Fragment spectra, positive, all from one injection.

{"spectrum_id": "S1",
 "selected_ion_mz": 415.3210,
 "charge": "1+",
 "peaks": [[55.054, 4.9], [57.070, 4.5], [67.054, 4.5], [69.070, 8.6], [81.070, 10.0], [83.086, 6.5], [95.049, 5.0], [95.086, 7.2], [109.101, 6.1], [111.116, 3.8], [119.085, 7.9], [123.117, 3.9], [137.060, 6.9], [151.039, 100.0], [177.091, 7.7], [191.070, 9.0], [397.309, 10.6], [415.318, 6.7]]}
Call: The ion is C27H43O3+. RT = 508 s.
Annotated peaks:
  m/z 415.318 C27H43O3+ (precursor)
  m/z 397.309 C27H41O2+ (H2O lost)
  m/z 191.070 C11H11O3+
  m/z 177.091 C11H13O2+
  m/z 151.039 C8H7O3+
  m/z 137.060 C8H9O2+
  m/z 119.085 C9H11+
  m/z 109.101 C8H13+
  m/z 95.086 C7H11+
  m/z 95.049 C6H7O+
  m/z 83.086 C6H11+
  m/z 81.070 C6H9+
  m/z 69.070 C5H9+
  m/z 67.054 C5H7+
  m/z 57.070 C4H9+
  m/z 55.054 C4H7+

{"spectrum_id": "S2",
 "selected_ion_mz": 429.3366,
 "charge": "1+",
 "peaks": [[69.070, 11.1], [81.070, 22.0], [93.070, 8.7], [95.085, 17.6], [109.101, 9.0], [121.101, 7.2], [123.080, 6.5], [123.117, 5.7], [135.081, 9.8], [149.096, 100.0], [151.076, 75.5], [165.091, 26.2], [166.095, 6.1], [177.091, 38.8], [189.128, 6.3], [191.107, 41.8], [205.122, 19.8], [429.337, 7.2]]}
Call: The ion is C28H45O3+. Likely class: Prenol lipids. RT = 510 s.
Annotated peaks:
  m/z 429.337 C28H45O3+ (precursor)
  m/z 205.122 C13H17O2+
  m/z 191.107 C12H15O2+
  m/z 189.128 C13H17O+
  m/z 177.091 C11H13O2+
  m/z 165.091 C10H13O2+
  m/z 151.076 C9H11O2+
  m/z 149.096 C10H13O+
  m/z 135.081 C9H11O+
  m/z 123.117 C9H15+
  m/z 123.080 C8H11O+
  m/z 121.101 C9H13+
  m/z 109.101 C8H13+
  m/z 95.085 C7H11+
  m/z 93.070 C7H9+
  m/z 81.070 C6H9+
  m/z 69.070 C5H9+

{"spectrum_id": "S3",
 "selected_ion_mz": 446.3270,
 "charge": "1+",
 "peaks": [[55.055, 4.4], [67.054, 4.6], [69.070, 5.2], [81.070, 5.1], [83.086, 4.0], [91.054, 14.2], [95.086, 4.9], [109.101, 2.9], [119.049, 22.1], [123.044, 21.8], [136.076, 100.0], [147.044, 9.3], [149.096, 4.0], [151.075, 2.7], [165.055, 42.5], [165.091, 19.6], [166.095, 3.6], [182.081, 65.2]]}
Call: The ion is C27H44NO4+. Likely class: Carboxylic acids and derivatives. RT = 510 s.
Annotated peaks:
  m/z 182.081 C9H12NO3+
  m/z 165.091 C10H13O2+
  m/z 165.055 C9H9O3+
  m/z 149.096 C10H13O+
  m/z 147.044 C9H7O2+
  m/z 136.076 C8H10NO+
  m/z 123.044 C7H7O2+
  m/z 119.049 C8H7O+
  m/z 95.086 C7H11+
  m/z 91.054 C7H7+
  m/z 81.070 C6H9+
  m/z 69.070 C5H9+
  m/z 67.054 C5H7+
  m/z 55.055 C4H7+

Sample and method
Sample origin: Mus musculus
Acquired on: Q Exactive
Dataset: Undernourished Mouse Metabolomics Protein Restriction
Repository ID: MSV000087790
